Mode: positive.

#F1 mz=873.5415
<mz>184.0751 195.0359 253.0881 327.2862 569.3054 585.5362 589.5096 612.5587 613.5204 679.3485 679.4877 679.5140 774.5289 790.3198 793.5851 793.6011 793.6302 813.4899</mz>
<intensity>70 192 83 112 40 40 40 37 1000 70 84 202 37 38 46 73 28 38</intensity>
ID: [M+H]+ of PI 37:4, C46H81O13P. (p = 0.94). Eluted at 335 s.
Annotated peaks: 793.5851 C46H81O10+ (loss of HPO3); 679.5140 C40H71O8+; 679.3485 C32H56O13P+; 613.5204 C40H69O4+

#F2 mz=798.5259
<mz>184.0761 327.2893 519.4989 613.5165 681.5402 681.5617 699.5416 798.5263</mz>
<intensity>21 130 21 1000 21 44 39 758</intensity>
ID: Lipid: PS 37:4 (C43H76NO10P, [M+H]+). Eluted at 339 s.
Annotated peaks: 798.5263 C43H77NO10P+ precursor; 613.5165 C40H69O4+; 327.2893 C20H39O3+

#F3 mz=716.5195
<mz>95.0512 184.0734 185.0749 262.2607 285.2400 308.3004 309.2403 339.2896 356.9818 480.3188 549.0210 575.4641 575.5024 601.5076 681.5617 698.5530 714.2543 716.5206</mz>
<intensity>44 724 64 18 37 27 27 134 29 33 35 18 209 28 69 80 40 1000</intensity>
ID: Composition C39H75NO8P+; not identified further. Class: Glycerophospholipids. (p = 0.99). Eluted at 346 s.
Annotated peaks: 716.5206 C39H75NO8P+ precursor; 575.5024 C37H67O4+; 339.2896 C21H39O3+; 184.0734 C5H15NO4P+

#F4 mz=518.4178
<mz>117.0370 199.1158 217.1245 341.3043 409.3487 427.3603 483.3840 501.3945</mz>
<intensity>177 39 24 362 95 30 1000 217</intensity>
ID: Level 4: C32H52O4 | [M+NH4]+. Eluted at 349 s.
Annotated peaks: 501.3945 C32H53O4+ (loss of NH3); 483.3840 C32H51O3+ (loss of H2O + NH3); 409.3487 C29H45O+; 341.3043 C21H41O3+

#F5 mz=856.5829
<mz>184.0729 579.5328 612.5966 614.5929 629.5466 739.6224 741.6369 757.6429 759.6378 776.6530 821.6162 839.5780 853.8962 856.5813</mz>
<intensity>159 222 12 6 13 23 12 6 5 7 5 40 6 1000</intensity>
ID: Level 3: PC 42:9 | C50H82NO8P | [M+H]+. Eluted at 371 s.
Annotated peaks: 856.5813 C50H83NO8P+ precursor; 839.5780 C50H82NO7P+•; 739.6224 C48H83O5+; 579.5328 C37H71O4+; 184.0729 C5H15NO4P+

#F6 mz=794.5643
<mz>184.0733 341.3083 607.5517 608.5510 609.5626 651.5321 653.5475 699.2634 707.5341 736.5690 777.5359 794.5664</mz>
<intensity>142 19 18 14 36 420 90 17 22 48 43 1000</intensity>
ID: Composition C45H81NO8P+; not identified further. Class: Glycerophospholipids. (p = 0.95). Eluted at 375 s.
Annotated peaks: 794.5664 C45H81NO8P+ precursor; 609.5626 C42H73O2+; 184.0733 C5H15NO4P+

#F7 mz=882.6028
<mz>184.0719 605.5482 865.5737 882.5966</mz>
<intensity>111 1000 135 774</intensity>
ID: Level 3: PI 36:1 | C45H85O13P | [M+NH4]+. Sum composition; the individual chains are not resolved. Eluted at 380 s.
Annotated peaks: 605.5482 C39H73O4+

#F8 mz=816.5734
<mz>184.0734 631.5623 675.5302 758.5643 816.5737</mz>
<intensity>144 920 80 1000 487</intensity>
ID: [M+H]+ of PS 38:2, C44H82NO10P (rule-based lipid annotation). Eluted at 388 s.
Annotated peaks: 816.5737 C44H83NO10P+ precursor; 675.5302 C38H76O7P+

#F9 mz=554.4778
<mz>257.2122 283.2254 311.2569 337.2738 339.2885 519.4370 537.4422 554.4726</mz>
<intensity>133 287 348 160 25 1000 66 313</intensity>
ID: diacylglycerol; DG 30:2; C33H60O5; [M+NH4]+. Sum composition; the individual chains are not resolved. Eluted at 390 s.
Annotated peaks: 554.4726 C33H64NO5+ precursor; 337.2738 C21H37O3+; 311.2569 C19H35O3+; 283.2254 C17H31O3+; 257.2122 C15H29O3+

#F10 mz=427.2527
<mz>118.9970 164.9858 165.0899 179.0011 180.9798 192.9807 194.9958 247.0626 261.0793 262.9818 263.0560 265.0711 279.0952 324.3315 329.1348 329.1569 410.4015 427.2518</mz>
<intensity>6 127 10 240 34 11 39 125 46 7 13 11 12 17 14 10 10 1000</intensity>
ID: Unknown. Eluted at 392 s.

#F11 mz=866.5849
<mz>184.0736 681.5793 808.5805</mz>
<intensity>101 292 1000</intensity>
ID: [M+H]+ of PS 42:5, C48H84NO10P. (p = 0.99). Eluted at 398 s.
Annotated peaks: 808.5805 C46H83NO8P+ (loss of C2H2O2); 184.0736 C5H15NO4P+

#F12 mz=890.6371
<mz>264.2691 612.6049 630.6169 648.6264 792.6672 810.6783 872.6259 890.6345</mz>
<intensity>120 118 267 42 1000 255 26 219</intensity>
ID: Composition C48H92NO11S+; not identified further. Class: Sphingolipids. (p = 1.00). Eluted at 404 s.
Annotated peaks: 890.6345 C48H92NO11S+ precursor; 810.6783 C48H92NO8+ (loss of SO3); 792.6672 C48H90NO7+ (loss of H2O4S); 648.6264 C42H82NO3+; 630.6169 C42H80NO2+; 264.2691 C18H34N+

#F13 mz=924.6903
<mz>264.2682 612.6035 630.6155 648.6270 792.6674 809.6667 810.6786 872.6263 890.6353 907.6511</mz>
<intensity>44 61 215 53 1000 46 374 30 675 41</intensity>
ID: Composition C48H98N3O11S+; not identified further. Another ion of the same compound would help confirm this. (p = 0.92). Eluted at 406 s.
Annotated peaks: 612.6035 C37H78N3O3+; 264.2682 C18H34N+

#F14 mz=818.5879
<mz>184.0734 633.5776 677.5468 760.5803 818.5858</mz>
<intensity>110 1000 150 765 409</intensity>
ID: PS 38:1, C44H84NO10P, [M+H]+; phosphatidylserine by its class-specific fragments. Eluted at 421 s.
Annotated peaks: 818.5858 C44H85NO10P+ precursor; 677.5468 C38H78O7P+

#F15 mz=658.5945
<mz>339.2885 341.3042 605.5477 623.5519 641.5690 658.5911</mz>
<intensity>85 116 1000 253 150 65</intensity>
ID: Composition C39H80NO6+; not identified further. (p = 0.99). Eluted at 425 s.
Annotated peaks: 658.5911 C39H80NO6+ precursor; 641.5690 C39H77O6+ (loss of NH3); 605.5477 C39H73O4+ (loss of 2 H2O + NH3); 341.3042 C21H41O3+; 339.2885 C21H39O3+

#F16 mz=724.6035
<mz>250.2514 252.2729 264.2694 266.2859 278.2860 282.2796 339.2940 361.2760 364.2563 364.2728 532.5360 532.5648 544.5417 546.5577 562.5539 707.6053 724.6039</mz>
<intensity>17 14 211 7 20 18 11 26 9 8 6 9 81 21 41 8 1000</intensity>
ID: Composition C43H82NO7+; not identified further. Class: Sphingolipids. (p = 0.93). Eluted at 427 s.
Annotated peaks: 724.6039 C43H82NO7+ precursor; 562.5539 C37H72NO2+; 546.5577 C37H72NO+; 361.2760 C23H37O3+; 282.2796 C18H36NO+; 278.2860 C19H36N+; 264.2694 C18H34N+

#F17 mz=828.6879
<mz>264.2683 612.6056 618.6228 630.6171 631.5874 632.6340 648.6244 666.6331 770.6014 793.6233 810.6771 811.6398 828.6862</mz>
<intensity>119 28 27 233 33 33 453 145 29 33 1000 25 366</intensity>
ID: Composition C48H94NO9+; not identified further. Class: Sphingolipids. (p = 1.00). Eluted at 428 s.
Annotated peaks: 828.6862 C48H94NO9+ precursor; 810.6771 C48H92NO8+ (loss of H2O); 666.6331 C46H82O2+•; 648.6244 C46H80O+•; 630.6171 C42H80NO2+; 264.2683 C18H34N+

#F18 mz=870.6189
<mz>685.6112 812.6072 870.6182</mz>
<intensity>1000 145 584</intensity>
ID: Composition C48H89NO10P+; not identified further. Class: Glycerophospholipids. (p = 1.00). Eluted at 428 s.
Annotated peaks: 870.6182 C48H89NO10P+ precursor; 685.6112 C45H81O4+

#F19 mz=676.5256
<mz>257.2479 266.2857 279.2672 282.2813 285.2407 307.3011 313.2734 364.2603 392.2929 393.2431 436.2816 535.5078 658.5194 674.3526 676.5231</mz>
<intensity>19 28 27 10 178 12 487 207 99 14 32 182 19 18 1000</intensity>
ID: [M+H]+ of C37H74NO7P. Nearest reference: PE O-32:1; the fit is partial. (ether phosphatidylethanolamine). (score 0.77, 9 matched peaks). Eluted at 430 s.
Annotated peaks: 676.5231 C37H75NO7P+ precursor; 392.2929 C20H43NO4P+; 364.2603 C18H39NO4P+; 313.2734 C19H37O3+; 266.2857 C18H36N+; 257.2479 C16H33O2+

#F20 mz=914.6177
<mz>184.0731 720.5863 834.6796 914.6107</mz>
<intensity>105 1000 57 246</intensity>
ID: Unassigned. Eluted at 434 s.

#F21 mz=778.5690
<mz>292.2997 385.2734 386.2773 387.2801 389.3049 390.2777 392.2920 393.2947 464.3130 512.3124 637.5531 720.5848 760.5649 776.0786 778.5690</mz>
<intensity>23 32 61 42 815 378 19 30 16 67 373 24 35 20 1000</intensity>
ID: Level 3: C45H80NO7P | [M+H]+ | PE O-40:6 or isomer. Belongs to ether phosphatidylethanolamine. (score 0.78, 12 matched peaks). Eluted at 438 s.
Annotated peaks: 778.5690 C45H81NO7P+ precursor; 760.5649 C45H79NO6P+ (loss of H2O); 464.3130 C23H47NO6P+; 389.3049 C25H41O3+; 292.2997 C20H38N+

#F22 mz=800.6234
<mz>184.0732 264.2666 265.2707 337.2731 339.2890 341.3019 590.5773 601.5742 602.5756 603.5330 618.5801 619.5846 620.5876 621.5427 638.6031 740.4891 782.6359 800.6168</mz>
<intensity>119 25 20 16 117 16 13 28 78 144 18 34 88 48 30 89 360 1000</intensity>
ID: The ion is best explained as C45H86NO10+. Eluted at 439 s.
Annotated peaks: 800.6168 C45H86NO10+ precursor; 621.5427 C39H73O5+; 620.5876 C44H76O+•; 619.5846 C44H75O+; 618.5801 C40H76NO3+; 603.5330 C39H71O4+; 602.5756 C36H76NO5+; 339.2890 C21H39O3+; 337.2731 C21H37O3+; 184.0732 C9H12O4+•

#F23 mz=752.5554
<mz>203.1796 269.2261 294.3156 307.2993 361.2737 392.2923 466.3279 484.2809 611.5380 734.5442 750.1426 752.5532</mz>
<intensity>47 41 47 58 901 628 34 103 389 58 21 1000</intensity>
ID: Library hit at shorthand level: PE O-38:5 | C43H78NO7P | [M+H]+. Sum composition; the individual chains are not resolved. Class: ether phosphatidylethanolamine. Eluted at 445 s.
Annotated peaks: 752.5532 C43H79NO7P+ precursor; 734.5442 C43H77NO6P+ (loss of H2O); 484.2809 C25H43NO6P+; 466.3279 C23H49NO6P+; 392.2923 C20H43NO4P+; 361.2737 C23H37O3+; 307.2993 C21H39O+; 294.3156 C20H40N+; 269.2261 C20H29+; 203.1796 C15H23+

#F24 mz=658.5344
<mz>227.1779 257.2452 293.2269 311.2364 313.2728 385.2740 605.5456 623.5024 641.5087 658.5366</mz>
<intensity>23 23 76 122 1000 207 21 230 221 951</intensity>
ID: Lipid DG 16:0_22:6 (C41H68O5, [M+NH4]+), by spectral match. Compound class: diacylglycerol. Eluted at 453 s.
Annotated peaks: 658.5366 C41H72NO5+ precursor; 623.5024 C41H67O4+ (loss of H2O + NH3); 385.2740 C25H37O3+; 313.2728 C19H37O3+; 311.2364 C22H31O+; 293.2269 C22H29+

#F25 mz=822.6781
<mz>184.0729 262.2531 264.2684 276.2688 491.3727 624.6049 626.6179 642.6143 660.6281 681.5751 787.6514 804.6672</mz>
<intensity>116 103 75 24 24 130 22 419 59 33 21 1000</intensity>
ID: C49H92NO8+; most likely C49H91NO8 as [M+H]+. No structure assigned. Class: Sphingolipids. (p = 0.99). Eluted at 472 s.
Annotated peaks: 804.6672 C49H90NO7+ (loss of H2O); 660.6281 C43H82NO3+; 264.2684 C18H34N+; 262.2531 C18H32N+; 184.0729 C9H12O4+•

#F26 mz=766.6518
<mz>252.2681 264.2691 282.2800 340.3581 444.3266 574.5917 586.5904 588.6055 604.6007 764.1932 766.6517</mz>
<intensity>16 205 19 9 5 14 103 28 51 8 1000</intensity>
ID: Composition C46H88NO7+; not identified further. (p = 0.96). Eluted at 478 s.
Annotated peaks: 766.6517 C46H88NO7+ precursor; 604.6007 C40H78NO2+; 588.6055 C40H78NO+; 586.5904 C40H76NO+; 574.5917 C39H76NO+; 340.3581 C22H46NO+; 282.2800 C18H36NO+; 264.2691 C18H34N+; 252.2681 C17H34N+

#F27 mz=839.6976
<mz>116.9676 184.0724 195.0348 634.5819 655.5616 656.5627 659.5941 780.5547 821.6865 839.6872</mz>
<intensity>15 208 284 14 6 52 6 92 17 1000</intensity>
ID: Fragments are those of a sphingomyelin. Mass fits SM 44:3;O2, C49H95N2O6P, as [M+H]+. Sum composition; the individual chains are not resolved. Eluted at 487 s.
Annotated peaks: 821.6865 C49H94N2O5P+ (loss of H2O); 184.0724 C5H15NO4P+

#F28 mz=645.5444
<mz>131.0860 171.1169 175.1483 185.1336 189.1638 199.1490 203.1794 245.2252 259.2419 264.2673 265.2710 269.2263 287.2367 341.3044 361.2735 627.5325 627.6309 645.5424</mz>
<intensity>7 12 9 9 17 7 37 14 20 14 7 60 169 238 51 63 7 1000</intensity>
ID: Composition C41H73O5+; not identified further. Class: Glycerolipids. (p = 0.99). Eluted at 491 s.
Annotated peaks: 645.5424 C41H73O5+ precursor; 627.5325 C41H71O4+ (loss of H2O); 361.2735 C23H37O3+; 341.3044 C21H41O3+; 287.2367 C20H31O+; 269.2263 C20H29+; 259.2419 C19H31+; 245.2252 C18H29+; 203.1794 C15H23+; 189.1638 C14H21+; 171.1169 C13H15+

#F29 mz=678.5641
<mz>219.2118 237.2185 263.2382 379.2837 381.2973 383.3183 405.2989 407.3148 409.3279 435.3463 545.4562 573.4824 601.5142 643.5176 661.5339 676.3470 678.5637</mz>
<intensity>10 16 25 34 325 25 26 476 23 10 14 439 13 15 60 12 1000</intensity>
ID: [M+NH4]+ of TG 38:3, C41H72O6 (rule-based lipid annotation). Sum composition; the individual chains are not resolved. Eluted at 494 s.
Annotated peaks: 678.5637 C41H76NO6+ precursor; 407.3148 C25H43O4+; 405.2989 C25H41O4+; 383.3183 C23H43O4+; 379.2837 C23H39O4+; 263.2382 C18H31O+

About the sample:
Source: Mus musculus
Study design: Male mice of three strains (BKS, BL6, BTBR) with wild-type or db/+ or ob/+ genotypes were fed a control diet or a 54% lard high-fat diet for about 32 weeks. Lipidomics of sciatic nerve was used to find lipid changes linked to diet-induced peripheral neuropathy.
Run details: time: 36 weeks of age; treatment: control diet; genotype: wild type; method: QTOF positive mode; strain: BTBR; material: sciatic nerve
Data set: Metabolomics Workbench ST000780 - GNPS - High fat diet and sciatic nerves functions
Repository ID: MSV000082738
